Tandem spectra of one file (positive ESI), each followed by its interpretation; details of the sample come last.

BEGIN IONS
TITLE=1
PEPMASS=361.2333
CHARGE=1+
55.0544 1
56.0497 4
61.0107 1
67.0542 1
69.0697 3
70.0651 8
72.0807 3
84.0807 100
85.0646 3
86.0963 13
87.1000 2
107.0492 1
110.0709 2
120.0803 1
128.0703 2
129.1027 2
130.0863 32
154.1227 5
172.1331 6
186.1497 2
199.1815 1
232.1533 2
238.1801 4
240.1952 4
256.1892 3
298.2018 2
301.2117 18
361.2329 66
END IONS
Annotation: Ion C17H33N2O6+, likely [M+H]+ of C17H32N2O6; structure open. It comes off at 3.3 min.
Assigned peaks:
- m/z 361.2329 C17H33N2O6+ precursor
- m/z 301.2117 C15H29N2O4+
- m/z 238.1801 C14H24NO2+
- m/z 172.1331 C9H18NO2+
- m/z 154.1227 C9H16NO+
- m/z 130.0863 C6H12NO2+
- m/z 86.0963 C5H12N+
- m/z 84.0807 C5H10N+
- m/z 70.0651 C4H8N+
- m/z 56.0497 C3H6N+

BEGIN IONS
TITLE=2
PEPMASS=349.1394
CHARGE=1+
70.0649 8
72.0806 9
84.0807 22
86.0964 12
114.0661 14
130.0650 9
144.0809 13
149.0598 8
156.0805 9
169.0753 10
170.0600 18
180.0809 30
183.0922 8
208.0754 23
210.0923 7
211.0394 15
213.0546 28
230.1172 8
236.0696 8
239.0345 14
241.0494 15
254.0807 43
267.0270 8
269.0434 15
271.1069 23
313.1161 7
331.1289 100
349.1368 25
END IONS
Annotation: Ion C17H21N2O6+, likely [M+H]+ of C17H20N2O6; structure open. It comes off at 3.7 min.
Assigned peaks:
- m/z 349.1368 C17H21N2O6+ precursor
- m/z 331.1289 C17H19N2O5+
- m/z 271.1069 C15H15N2O3+
- m/z 254.0807 C15H12NO3+
- m/z 241.0494 C14H9O4+
- m/z 236.0696 C15H10NO2+
- m/z 230.1172 C14H16NO2+
- m/z 213.0546 C13H9O3+
- m/z 208.0754 C14H10NO+
- m/z 183.0922 C12H11N2+
- m/z 180.0809 C13H10N+
- m/z 170.0600 C11H8NO+
- m/z 169.0753 C11H9N2+
- m/z 156.0805 C11H10N+
- m/z 149.0598 C9H9O2+
- m/z 144.0809 C10H10N+
- m/z 130.0650 C9H8N+
- m/z 86.0964 C5H12N+
- m/z 84.0807 C5H10N+
- m/z 72.0806 C4H10N+
- m/z 70.0649 C4H8N+

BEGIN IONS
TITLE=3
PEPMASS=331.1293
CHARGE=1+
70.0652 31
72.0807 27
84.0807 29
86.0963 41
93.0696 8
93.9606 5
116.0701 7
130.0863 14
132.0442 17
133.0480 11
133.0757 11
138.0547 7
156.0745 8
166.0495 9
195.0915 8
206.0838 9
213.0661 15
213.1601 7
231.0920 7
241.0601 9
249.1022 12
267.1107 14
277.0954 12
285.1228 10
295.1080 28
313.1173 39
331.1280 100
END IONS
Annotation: The ion is C12H24N2NaO5S+. Another ion of the same compound would help confirm this. It comes off at 3.7 min.
Assigned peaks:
- m/z 331.1280 C12H24N2NaO5S+ precursor
- m/z 213.1601 C11H21N2O2+
- m/z 213.0661 C7H14N2NaO2S+
- m/z 206.0838 C8H16NO3S+
- m/z 195.0915 C8H16N2NaS+
- m/z 166.0495 C8H8NO3+
- m/z 138.0547 C7H8NO2+
- m/z 133.0757 C8H9N2+
- m/z 132.0442 C8H6NO+
- m/z 130.0863 C6H12NO2+
- m/z 116.0701 C5H10NO2+
- m/z 93.0696 C7H9+
- m/z 86.0963 C5H12N+
- m/z 84.0807 C5H10N+
- m/z 72.0807 C4H10N+
- m/z 70.0652 C4H8N+

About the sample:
Source: Mus musculus
Acquired on: Q Exactive
Preparation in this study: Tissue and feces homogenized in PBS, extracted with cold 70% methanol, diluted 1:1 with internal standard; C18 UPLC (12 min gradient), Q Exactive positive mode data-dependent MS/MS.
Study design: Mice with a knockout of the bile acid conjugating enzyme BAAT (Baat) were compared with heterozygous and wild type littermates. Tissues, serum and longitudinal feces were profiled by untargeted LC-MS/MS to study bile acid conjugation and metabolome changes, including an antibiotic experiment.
Material: feces
Genotype: Baat knockout
Extract: 70% methanol
Study: BAAT knockout mouse metabolome
